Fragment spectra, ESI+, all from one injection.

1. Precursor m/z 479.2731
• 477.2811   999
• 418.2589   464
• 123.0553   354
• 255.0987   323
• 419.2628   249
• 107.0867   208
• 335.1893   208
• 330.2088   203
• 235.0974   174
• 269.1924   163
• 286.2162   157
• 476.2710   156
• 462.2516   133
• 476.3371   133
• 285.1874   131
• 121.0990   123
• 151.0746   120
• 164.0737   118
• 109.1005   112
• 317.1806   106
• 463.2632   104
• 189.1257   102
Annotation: No annotation. RT 5.6 min.

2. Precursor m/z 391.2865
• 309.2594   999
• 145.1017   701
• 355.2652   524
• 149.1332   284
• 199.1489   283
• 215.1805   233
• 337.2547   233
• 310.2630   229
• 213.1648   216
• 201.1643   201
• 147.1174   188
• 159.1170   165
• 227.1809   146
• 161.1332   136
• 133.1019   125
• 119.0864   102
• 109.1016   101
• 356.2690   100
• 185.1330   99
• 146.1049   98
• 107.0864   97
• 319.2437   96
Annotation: [M+H]+, C24H38O4, CC(CCC(=O)O)C1CCC2C3CCC4CC(O)CCC4(C)C3CC(=O)C12C, 12-Ketolithocholic acid [level 2] No standard was run, so an isomer is possible. RT 6.2 min.
Annotated peaks: 107.0864 C8H11+; 109.1016 C8H13+; 119.0864 C9H11+; 133.1019 C10H13+; 145.1017 C11H13+; 147.1174 C11H15+; 149.1332 C11H17+; 159.1170 C12H15+; 161.1332 C12H17+; 185.1330 C14H17+; 199.1489 C15H19+ (C9H20O4 lost); 201.1643 C15H21+ (C9H18O4 lost); 213.1648 C16H21+ (C8H18O4 lost); 215.1805 C16H23+ (C8H16O4 lost); 227.1809 C17H23+ (C7H16O4 lost); 309.2594 C23H33+ (CH6O4 lost); 319.2437 C24H31+ (H8O4 lost); 337.2547 C24H33O+ (3 H2O lost); 355.2652 C24H35O2+ (2 H2O lost)

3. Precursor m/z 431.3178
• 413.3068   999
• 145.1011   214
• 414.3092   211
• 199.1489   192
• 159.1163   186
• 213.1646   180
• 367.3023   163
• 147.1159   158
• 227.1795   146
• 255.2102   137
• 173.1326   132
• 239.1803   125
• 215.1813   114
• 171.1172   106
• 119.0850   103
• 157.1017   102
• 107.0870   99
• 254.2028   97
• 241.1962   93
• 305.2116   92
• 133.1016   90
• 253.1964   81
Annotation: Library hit: CC(CCCC(CO)C(=O)O)C1CCC2C3C(O)CC4CC(O)CCC4(C)C3CC(O)C12C; C27H46O6; [M+H-2H2O]+. RT 6.1 min.
Annotated peaks: 107.0870 C8H11+; 119.0850 C9H11+; 133.1016 C10H13+; 145.1011 C11H13+; 147.1159 C11H15+; 157.1017 C12H13+; 159.1163 C12H15+; 171.1172 C13H15+; 173.1326 C13H17+; 199.1489 C15H19+; 213.1646 C16H21+; 215.1813 C16H23+; 227.1795 C17H23+; 239.1803 C18H23+ (C9H20O4 lost); 241.1962 C18H25+ (C9H18O4 lost); 253.1964 C19H25+ (C8H18O4 lost); 255.2102 C19H27+ (C8H16O4 lost); 305.2116 C19H29O3+ (C8H14O lost); 413.3068 C27H41O3+ (H2O lost)

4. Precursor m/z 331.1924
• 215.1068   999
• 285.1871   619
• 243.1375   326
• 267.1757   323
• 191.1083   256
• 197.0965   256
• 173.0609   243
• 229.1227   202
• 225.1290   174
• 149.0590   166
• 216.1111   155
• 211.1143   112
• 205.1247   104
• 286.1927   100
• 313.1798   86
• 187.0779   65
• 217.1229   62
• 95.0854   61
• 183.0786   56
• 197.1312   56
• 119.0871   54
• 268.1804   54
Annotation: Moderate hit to carnosol, CC(C)c1cc2c(c(O)c1O)C13CCCC(C)(C)C1CC2OC3=O; C20H26O4 as [M+H]+. The formula is firmer than the structure. Class: Lipids and lipid-like molecules / Prenol lipids. RT 6.7 min.
Annotated peaks: 149.0590 C9H9O2+ (C11H18O2 lost); 173.0609 C11H9O2+ (C9H18O2 lost); 187.0779 C12H11O2+ (C8H16O2 lost); 191.1083 C12H15O2+ (C8H12O2 lost); 197.0965 C14H13O+ (C6H14O3 lost); 197.1312 C15H17+ (C5H10O4 lost); 205.1247 C13H17O2+ (C7H10O2 lost); 211.1143 C15H15O+ (C5H12O3 lost); 215.1068 C14H15O2+ (C6H12O2 lost); 217.1229 C14H17O2+ (C6H10O2 lost); 225.1290 C16H17O+ (C4H10O3 lost); 229.1227 C15H17O2+ (C5H10O2 lost); 243.1375 C16H19O2+ (C4H8O2 lost); 267.1757 C19H23O+ (CH2O2 + H2O lost); 285.1871 C19H25O2+ (CH2O2 lost); 313.1798 C20H25O3+ (H2O lost)

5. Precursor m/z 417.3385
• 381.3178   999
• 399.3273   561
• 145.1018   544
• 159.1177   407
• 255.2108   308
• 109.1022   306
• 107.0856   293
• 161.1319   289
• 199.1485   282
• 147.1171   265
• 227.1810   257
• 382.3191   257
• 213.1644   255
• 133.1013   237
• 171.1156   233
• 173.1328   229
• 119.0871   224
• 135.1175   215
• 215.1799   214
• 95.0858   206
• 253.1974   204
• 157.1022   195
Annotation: Likely formula C27H48O5 ([M+H-2H2O]+, ion C27H45O3+). Class: Steroids and steroid derivatives. Estimated probability 0.88. RT 5.9 min.
Annotated peaks: 95.0858 C7H11+; 107.0856 C8H11+; 109.1022 C8H13+; 119.0871 C9H11+; 133.1013 C10H13+; 135.1175 C10H15+; 145.1018 C11H13+; 147.1171 C11H15+; 157.1022 C12H13+; 159.1177 C12H15+; 161.1319 C12H17+; 171.1156 C13H15+; 173.1328 C13H17+; 199.1485 C15H19+; 213.1644 C16H21+; 215.1799 C16H23+; 227.1810 C17H23+ (C10H22O3 lost); 255.2108 C19H27+ (C8H18O3 lost); 381.3178 C27H41O+ (2 H2O lost); 399.3273 C27H43O2+ (H2O lost)
Possible structures for C27H48O5 [M+H-2H2O]+ (probability): CC(CO)CC(O)CC(C)C1CCC2C3C(O)CC4CC(O)CCC4(C)C3CC(O)C12C (0.06); Latimerol, CC(CCCC(CO)CO)C1CCC2C3C(O)CC4CC(O)CCC4(C)C3CC(O)C12C (0.05); 5beta-Bufol, CC(CCCC(C)(O)CO)C1CCC2C3C(O)CC4CC(O)CCC4(C)C3CC(O)C12C (0.04); none of these (0.85)

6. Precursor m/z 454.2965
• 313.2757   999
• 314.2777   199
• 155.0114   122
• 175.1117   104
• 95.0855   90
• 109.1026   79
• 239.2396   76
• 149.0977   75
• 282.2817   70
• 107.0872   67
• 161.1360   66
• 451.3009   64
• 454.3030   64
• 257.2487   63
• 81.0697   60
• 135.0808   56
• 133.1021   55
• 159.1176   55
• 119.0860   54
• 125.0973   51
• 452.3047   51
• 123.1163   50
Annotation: Lipid: LPE 16:0 (C21H44NO7P, [M+H]+). Branching and the place of the chain on the backbone are not determined. RT 6.9 min.
Annotated peaks: 81.0697 C6H9+; 95.0855 C7H11+; 107.0872 C8H11+; 109.1026 C8H13+; 119.0860 C9H11+; 123.1163 C9H15+; 125.0973 C8H13O+; 133.1021 C10H13+; 135.0808 C9H11O+; 149.0977 C10H13O+; 159.1176 C12H15+; 175.1117 C12H15O+; 239.2396 C16H31O+; 257.2487 C16H33O2+ (C5H12NO5P lost); 282.2817 C18H36NO+ (C3H9O6P lost); 313.2757 C19H37O3+ (C2H8NO4P lost)

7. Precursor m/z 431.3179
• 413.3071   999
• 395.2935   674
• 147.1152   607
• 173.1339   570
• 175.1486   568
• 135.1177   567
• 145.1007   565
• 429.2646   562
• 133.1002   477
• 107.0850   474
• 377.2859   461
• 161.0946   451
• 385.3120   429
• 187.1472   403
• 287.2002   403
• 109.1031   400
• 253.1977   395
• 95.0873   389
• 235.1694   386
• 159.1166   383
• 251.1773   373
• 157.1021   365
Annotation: Ion formula C27H43O4+; adduct and structure open. Class: Steroids and steroid derivatives. Estimated probability 0.98. RT 6.1 min.
Annotated peaks: 95.0873 C7H11+; 107.0850 C8H11+; 109.1031 C8H13+; 133.1002 C10H13+; 135.1177 C10H15+; 145.1007 C11H13+; 157.1021 C12H13+; 159.1166 C12H15+; 173.1339 C13H17+; 175.1486 C13H19+; 187.1472 C14H19+; 235.1694 C15H23O2+ (C12H20O2 lost); 253.1977 C19H25+ (C8H18O4 lost); 287.2002 C19H27O2+ (C8H16O2 lost); 377.2859 C27H37O+ (3 H2O lost); 385.3120 C26H41O2+ (CH2O2 lost); 395.2935 C27H39O2+ (2 H2O lost); 413.3071 C27H41O3+ (H2O lost)

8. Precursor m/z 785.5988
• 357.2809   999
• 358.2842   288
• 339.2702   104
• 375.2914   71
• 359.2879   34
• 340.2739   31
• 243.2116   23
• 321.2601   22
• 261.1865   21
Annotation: Ion formula C48H81O8+; adduct and structure open. Estimated probability 1.00. RT 6.2 min.
Annotated peaks: 339.2702 C24H35O+; 357.2809 C24H37O2+; 375.2914 C24H39O3+
Possible structures for C24H40O4 [2M+H]+ (probability): ChenoDeoxyCholic acid, CC(CCC(=O)O)C1CCC2C3C(O)CC4CC(O)CCC4(C)C3CCC12C (0.30); Hyodeoxycholic acid, CC(CCC(=O)O)C1CCC2C3CC(O)C4CC(O)CCC4(C)C3CCC12C (0.06); none of these (0.64)

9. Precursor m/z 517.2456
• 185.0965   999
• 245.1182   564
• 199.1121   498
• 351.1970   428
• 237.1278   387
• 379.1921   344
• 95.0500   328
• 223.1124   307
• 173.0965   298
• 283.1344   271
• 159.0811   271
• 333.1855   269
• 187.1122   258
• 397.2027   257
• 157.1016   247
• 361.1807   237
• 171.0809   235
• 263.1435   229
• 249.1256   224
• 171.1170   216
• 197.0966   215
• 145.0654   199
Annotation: Likely formula C28H36O9 ([M+H]+, ion C28H37O9+). Estimated probability 0.96. RT 5.4 min.
Annotated peaks: 95.0500 C6H7O+; 145.0654 C10H9O+; 157.1016 C12H13+; 159.0811 C11H11O+; 171.0809 C12H11O+; 171.1170 C13H15+; 173.0965 C12H13O+; 185.0965 C13H13O+; 187.1122 C13H15O+; 197.0966 C14H13O+; 199.1121 C14H15O+; 223.1124 C16H15O+; 237.1278 C17H17O+; 245.1182 C15H17O3+; 249.1256 C18H17O+; 263.1435 C19H19O+; 283.1344 C18H19O3+; 333.1855 C23H25O2+ (C5H12O7 lost); 351.1970 C23H27O3+ (C5H10O6 lost); 379.1921 C24H27O4+ (C4H10O5 lost); 397.2027 C24H29O5+ (C4H8O4 lost)

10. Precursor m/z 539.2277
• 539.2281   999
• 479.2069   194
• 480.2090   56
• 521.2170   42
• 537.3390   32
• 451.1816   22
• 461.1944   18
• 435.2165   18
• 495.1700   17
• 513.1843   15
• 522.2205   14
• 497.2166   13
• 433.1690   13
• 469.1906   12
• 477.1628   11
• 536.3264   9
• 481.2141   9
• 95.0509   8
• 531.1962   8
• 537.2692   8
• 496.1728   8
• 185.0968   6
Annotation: Likely formula C28H36O9 ([M+Na]+, ion C28H36NaO9+). Estimated probability 0.97. RT 5.4 min.
Annotated peaks: 95.0509 C6H7O+; 433.1690 C26H25O6+ (C2H11NaO3 lost); 451.1816 C26H27O7+ (C2H9NaO2 lost); 469.1906 C26H29O8+ (C2H7NaO lost); 497.2166 C26H34NaO8+ (C2H2O lost); 521.2170 C28H34NaO8+ (H2O lost); 539.2281 precursor

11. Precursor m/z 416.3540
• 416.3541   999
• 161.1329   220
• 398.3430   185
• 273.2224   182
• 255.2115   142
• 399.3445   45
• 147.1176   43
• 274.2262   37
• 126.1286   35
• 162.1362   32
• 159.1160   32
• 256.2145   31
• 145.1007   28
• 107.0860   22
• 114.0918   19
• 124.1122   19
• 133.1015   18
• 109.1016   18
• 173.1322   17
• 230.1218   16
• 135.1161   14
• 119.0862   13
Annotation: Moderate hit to Tomatidine, CC1CCC2(NC1)OC1CC3C4CCC5CC(O)CCC5(C)C4CCC3(C)C1C2C; C27H45NO2 as [M+H]+. The formula is firmer than the structure. (Lipids and lipid-like molecules / Steroids and steroid derivatives). RT 5.6 min.
Annotated peaks: 107.0860 C8H11+; 114.0918 C6H12NO+; 124.1122 C8H14N+; 126.1286 C8H16N+; 135.1161 C10H15+; 145.1007 C11H13+; 147.1176 C11H15+; 159.1160 C12H15+; 161.1329 C12H17+; 255.2115 C19H27+ (C8H19NO2 lost); 273.2224 C19H29O+ (C8H17NO lost); 398.3430 C27H44NO+ (H2O lost); 416.3541 precursor

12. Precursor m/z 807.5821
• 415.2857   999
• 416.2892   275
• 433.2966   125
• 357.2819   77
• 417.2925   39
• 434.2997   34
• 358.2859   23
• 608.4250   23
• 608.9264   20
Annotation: Ion formula C48H80NaO8+; adduct and structure open. Class: Steroids and steroid derivatives. Estimated probability 1.00. RT 6.6 min.
Annotated peaks: 357.2819 C24H37O2+

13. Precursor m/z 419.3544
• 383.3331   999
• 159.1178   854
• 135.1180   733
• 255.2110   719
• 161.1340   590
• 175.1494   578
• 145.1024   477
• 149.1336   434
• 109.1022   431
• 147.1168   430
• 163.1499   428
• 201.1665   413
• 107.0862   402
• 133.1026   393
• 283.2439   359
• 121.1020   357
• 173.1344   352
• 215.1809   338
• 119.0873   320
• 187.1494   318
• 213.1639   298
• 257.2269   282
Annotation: Ion formula C27H47O3+; adduct and structure open. Class: Steroids and steroid derivatives. Estimated probability 0.99. RT 6.4 min.
Annotated peaks: 107.0862 C8H11+; 109.1022 C8H13+; 119.0873 C9H11+; 121.1020 C9H13+; 133.1026 C10H13+; 135.1180 C10H15+; 145.1024 C11H13+; 147.1168 C11H15+; 149.1336 C11H17+; 159.1178 C12H15+; 161.1340 C12H17+; 163.1499 C12H19+; 173.1344 C13H17+; 175.1494 C13H19+; 187.1494 C14H19+; 201.1665 C15H21+; 213.1639 C16H21+; 215.1809 C16H23+; 257.2269 C19H29+ (C8H18O3 lost); 383.3331 C27H43O+ (2 H2O lost)

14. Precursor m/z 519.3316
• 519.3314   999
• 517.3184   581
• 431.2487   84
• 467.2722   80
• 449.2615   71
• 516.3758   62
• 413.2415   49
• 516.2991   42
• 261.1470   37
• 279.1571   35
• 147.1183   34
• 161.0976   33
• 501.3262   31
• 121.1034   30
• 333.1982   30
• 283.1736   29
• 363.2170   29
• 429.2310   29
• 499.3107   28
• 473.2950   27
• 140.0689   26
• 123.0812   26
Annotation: Unknown. RT 6.3 min.

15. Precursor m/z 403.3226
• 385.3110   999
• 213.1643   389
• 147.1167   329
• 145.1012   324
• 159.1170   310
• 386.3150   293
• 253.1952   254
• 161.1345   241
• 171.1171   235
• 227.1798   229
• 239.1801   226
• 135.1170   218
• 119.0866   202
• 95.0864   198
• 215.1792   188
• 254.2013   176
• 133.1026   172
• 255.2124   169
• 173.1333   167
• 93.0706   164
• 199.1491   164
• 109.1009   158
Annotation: Likely formula C26H46O5 ([M+H-2H2O]+, ion C26H43O3+). Class: Steroids and steroid derivatives. Estimated probability 0.91. RT 5.7 min.
Annotated peaks: 93.0706 C7H9+; 95.0864 C7H11+; 109.1009 C8H13+; 119.0866 C9H11+; 133.1026 C10H13+; 135.1170 C10H15+; 145.1012 C11H13+; 147.1167 C11H15+; 159.1170 C12H15+; 161.1345 C12H17+; 171.1171 C13H15+; 173.1333 C13H17+; 199.1491 C15H19+; 213.1643 C16H21+ (C10H22O3 lost); 215.1792 C16H23+ (C10H20O3 lost); 227.1798 C17H23+ (C9H20O3 lost); 255.2124 C19H27+ (C7H16O3 lost); 385.3110 C26H41O2+ (H2O lost)
Possible structures for C26H46O5 [M+H-2H2O]+ (probability): CC(CCC(O)CCO)C1CCC2C3C(O)CC4CC(O)CCC4(C)C3CC(O)C12C (0.15); CC(CCCC(O)CO)C1CCC2C3C(O)CC4CC(O)CCC4(C)C3CC(O)C12C (in silico) (0.13); CC(O)C(O)CCC(C)C1CCC2C3C(O)CC4CC(O)CCC4(C)C3CC(O)C12C (0.09); none of these (0.63)

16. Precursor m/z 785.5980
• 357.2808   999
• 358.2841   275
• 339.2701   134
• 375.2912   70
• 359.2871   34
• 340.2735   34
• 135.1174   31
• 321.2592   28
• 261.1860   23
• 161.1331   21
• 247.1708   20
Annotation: Ion formula C48H81O8+; adduct and structure open. Estimated probability 1.00. RT 6.2 min.
Annotated peaks: 339.2701 C24H35O+; 357.2808 C24H37O2+; 375.2912 C24H39O3+
Possible structures for C24H40O4 [2M+H]+ (probability): ChenoDeoxyCholic acid, CC(CCC(=O)O)C1CCC2C3C(O)CC4CC(O)CCC4(C)C3CCC12C (0.30); Hyodeoxycholic acid, CC(CCC(=O)O)C1CCC2C3CC(O)C4CC(O)CCC4(C)C3CCC12C (0.06); none of these (0.64)

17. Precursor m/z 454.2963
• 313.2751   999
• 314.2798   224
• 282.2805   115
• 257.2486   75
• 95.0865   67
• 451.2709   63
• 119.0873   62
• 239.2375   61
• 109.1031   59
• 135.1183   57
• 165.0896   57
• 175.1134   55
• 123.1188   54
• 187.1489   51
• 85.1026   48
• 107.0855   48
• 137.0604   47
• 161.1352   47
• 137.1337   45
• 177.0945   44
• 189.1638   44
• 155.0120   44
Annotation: Fragments are those of a lysophosphatidylethanolamine. Mass fits LPE 16:0, C21H44NO7P, as [M+H]+. RT 6.9 min.
Annotated peaks: 85.1026 C6H13+; 95.0865 C7H11+; 107.0855 C8H11+; 109.1031 C8H13+; 119.0873 C9H11+; 123.1188 C9H15+; 135.1183 C10H15+; 137.0604 C8H9O2+; 137.1337 C10H17+; 165.0896 C10H13O2+; 175.1134 C12H15O+; 187.1489 C14H19+; 189.1638 C14H21+; 239.2375 C16H31O+; 257.2486 C16H33O2+ (C5H12NO5P lost); 282.2805 C18H36NO+ (C3H9O6P lost); 313.2751 C19H37O3+ (C2H8NO4P lost)

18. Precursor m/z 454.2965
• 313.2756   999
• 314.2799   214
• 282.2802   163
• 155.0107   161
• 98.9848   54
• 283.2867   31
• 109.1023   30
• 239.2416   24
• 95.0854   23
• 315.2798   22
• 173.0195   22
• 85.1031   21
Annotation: Fragments are those of a lysophosphatidylethanolamine. Mass fits LPE 16:0, C21H44NO7P, as [M+H]+. RT 7.0 min.
Annotated peaks: 98.9848 H4O4P+; 155.0107 C3H8O5P+; 282.2802 C18H36NO+ (C3H9O6P lost); 313.2756 C19H37O3+ (C2H8NO4P lost)

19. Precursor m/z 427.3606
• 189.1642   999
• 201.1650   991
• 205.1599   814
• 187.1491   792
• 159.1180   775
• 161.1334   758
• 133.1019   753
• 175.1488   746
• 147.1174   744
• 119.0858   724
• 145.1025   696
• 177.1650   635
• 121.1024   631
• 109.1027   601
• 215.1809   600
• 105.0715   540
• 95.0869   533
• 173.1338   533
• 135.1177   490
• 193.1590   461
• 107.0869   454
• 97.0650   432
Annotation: Ion formula C29H47O2+; adduct and structure open. Class: Prenol lipids. Estimated probability 1.00. RT 7.2 min.
Annotated peaks: 95.0869 C7H11+; 97.0650 C6H9O+; 105.0715 C8H9+; 107.0869 C8H11+; 109.1027 C8H13+; 119.0858 C9H11+; 121.1024 C9H13+; 133.1019 C10H13+; 135.1177 C10H15+; 145.1025 C11H13+; 147.1174 C11H15+; 159.1180 C12H15+; 161.1334 C12H17+; 173.1338 C13H17+; 175.1488 C13H19+; 177.1650 C13H21+; 187.1491 C14H19+; 189.1642 C14H21+; 193.1590 C13H21O+; 201.1650 C15H21+; 205.1599 C14H21O+; 215.1809 C16H23+

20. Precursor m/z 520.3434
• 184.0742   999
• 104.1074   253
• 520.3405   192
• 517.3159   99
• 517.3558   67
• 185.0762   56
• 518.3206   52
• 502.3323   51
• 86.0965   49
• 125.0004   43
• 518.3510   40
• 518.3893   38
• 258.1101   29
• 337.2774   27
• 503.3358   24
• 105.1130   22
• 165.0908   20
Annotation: Level 3: LPC 18:2 | C26H50NO7P | [M+H]+. Double-bond position and branching are not determined. RT 6.8 min.
Annotated peaks: 86.0965 C5H12N+; 104.1074 C5H14NO+; 125.0004 C2H6O4P+; 502.3323 C26H49NO6P+ (H2O lost); 520.3405 precursor

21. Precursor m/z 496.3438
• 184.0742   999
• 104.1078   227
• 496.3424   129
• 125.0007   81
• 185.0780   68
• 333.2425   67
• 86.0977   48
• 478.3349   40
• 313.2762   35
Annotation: Fragments are those of a lysophosphatidylcholine. Mass fits LPC 16:0, C24H50NO7P, as [M+H]+. The spectrum gives chain length, not branching or attachment site. RT 7.0 min.
Annotated peaks: 86.0977 C5H12N+; 104.1078 C5H14NO+; 125.0007 C2H6O4P+; 333.2425 C21H33O3+ (C3H18NO4P lost); 496.3424 precursor

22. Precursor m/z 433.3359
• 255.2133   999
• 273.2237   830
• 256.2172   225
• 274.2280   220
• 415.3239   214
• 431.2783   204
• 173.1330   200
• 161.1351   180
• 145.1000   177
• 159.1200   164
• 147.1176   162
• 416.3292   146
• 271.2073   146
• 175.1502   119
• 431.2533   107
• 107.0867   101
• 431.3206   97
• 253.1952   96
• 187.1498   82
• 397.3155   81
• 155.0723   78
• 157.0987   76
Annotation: Likely formula C27H44O4 ([M+H]+, ion C27H45O4+). Estimated probability 0.93. RT 7.2 min.
Annotated peaks: 107.0867 C8H11+; 145.1000 C11H13+; 147.1176 C11H15+; 155.0723 C8H11O3+; 173.1330 C13H17+; 175.1502 C13H19+; 187.1498 C14H19+; 255.2133 C19H27+ (C8H18O4 lost); 271.2073 C19H27O+ (C8H18O3 lost); 273.2237 C19H29O+ (C8H16O3 lost); 397.3155 C27H41O2+ (2 H2O lost); 415.3239 C27H43O3+ (H2O lost)

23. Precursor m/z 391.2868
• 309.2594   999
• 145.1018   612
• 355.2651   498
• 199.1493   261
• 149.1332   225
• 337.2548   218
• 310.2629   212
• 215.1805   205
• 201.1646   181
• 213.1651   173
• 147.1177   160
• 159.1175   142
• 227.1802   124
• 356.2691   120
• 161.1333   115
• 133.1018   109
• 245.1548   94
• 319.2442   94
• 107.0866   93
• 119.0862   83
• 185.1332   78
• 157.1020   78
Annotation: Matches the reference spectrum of 12-Ketolithocholic acid. Formula C24H38O4, ion [M+H]+, structure CC(CCC(=O)O)C1CCC2C3CCC4CC(O)CCC4(C)C3CC(=O)C12C. RT 6.2 min.
Annotated peaks: 107.0866 C8H11+; 119.0862 C9H11+; 133.1018 C10H13+; 145.1018 C11H13+; 147.1177 C11H15+; 149.1332 C11H17+; 157.1020 C12H13+; 159.1175 C12H15+; 161.1333 C12H17+; 185.1332 C14H17+; 199.1493 C15H19+ (C9H20O4 lost); 201.1646 C15H21+ (C9H18O4 lost); 213.1651 C16H21+ (C8H18O4 lost); 215.1805 C16H23+ (C8H16O4 lost); 227.1802 C17H23+ (C7H16O4 lost); 245.1548 C16H21O2+ (C8H18O2 lost); 309.2594 C23H33+ (CH6O4 lost); 319.2442 C24H31+ (H8O4 lost); 337.2548 C24H33O+ (3 H2O lost); 355.2651 C24H35O2+ (2 H2O lost)

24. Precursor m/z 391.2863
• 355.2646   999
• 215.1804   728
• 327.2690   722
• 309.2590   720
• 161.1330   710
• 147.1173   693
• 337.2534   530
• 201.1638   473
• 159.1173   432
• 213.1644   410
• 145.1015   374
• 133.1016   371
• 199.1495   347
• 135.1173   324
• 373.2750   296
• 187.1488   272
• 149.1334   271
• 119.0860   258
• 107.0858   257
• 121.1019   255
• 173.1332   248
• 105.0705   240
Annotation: C24H38O4, seen as [M+H]+. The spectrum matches 12-Ketolithocholic acid, CC(CCC(=O)O)C1CCC2C3CCC4CC(O)CCC4(C)C3CC(=O)C12C (MSI level 2). A positional isomer or stereoisomer could give the same spectrum. RT 6.0 min.
Annotated peaks: 105.0705 C8H9+; 107.0858 C8H11+; 119.0860 C9H11+; 121.1019 C9H13+; 133.1016 C10H13+; 135.1173 C10H15+; 145.1015 C11H13+; 147.1173 C11H15+; 149.1334 C11H17+; 159.1173 C12H15+; 161.1330 C12H17+; 173.1332 C13H17+; 187.1488 C14H19+; 199.1495 C15H19+ (C9H20O4 lost); 201.1638 C15H21+ (C9H18O4 lost); 213.1644 C16H21+ (C8H18O4 lost); 215.1804 C16H23+ (C8H16O4 lost); 309.2590 C23H33+ (CH6O4 lost); 327.2690 C23H35O+ (CH2O2 + H2O lost); 337.2534 C24H33O+ (3 H2O lost); 355.2646 C24H35O2+ (2 H2O lost); 373.2750 C24H37O3+ (H2O lost)

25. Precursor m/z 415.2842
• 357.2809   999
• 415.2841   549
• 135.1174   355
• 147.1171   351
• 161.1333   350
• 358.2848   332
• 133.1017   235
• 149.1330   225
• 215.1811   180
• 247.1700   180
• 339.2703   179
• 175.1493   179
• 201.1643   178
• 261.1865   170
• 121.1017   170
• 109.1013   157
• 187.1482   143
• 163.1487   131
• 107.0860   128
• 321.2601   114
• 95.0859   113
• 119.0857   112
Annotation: Level 2: ChenoDeoxyCholic acid | C24H40O4 | [M+Na]+ | C1(C(C)CCC(=O)O)CCC2C3C(O)CC4CC(O)CCC4(C)C3CCC12C The spectrum does not separate it from Deoxycholic acid (CC(CCC(=O)O)C1CCC2C3CCC4CC(O)CCC4(C)C3CC(O)C12C). RT 6.2 min.
Annotated peaks: 95.0859 C7H11+; 107.0860 C8H11+; 109.1013 C8H13+; 119.0857 C9H11+; 121.1017 C9H13+; 133.1017 C10H13+; 135.1174 C10H15+; 147.1171 C11H15+; 149.1330 C11H17+; 161.1333 C12H17+; 163.1487 C12H19+; 175.1493 C13H19+; 215.1811 C16H23+; 261.1865 C17H25O2+ (C7H15NaO2 lost); 321.2601 C24H33+ (H7NaO4 lost); 415.2841 precursor

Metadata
Sample origin: Homo sapiens
Acquired on: maXis
Preparation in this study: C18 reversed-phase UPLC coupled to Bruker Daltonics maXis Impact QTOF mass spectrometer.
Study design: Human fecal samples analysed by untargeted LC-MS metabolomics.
Material: feces
Method: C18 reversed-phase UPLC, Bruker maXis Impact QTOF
Project: ONR - Human- QTOF
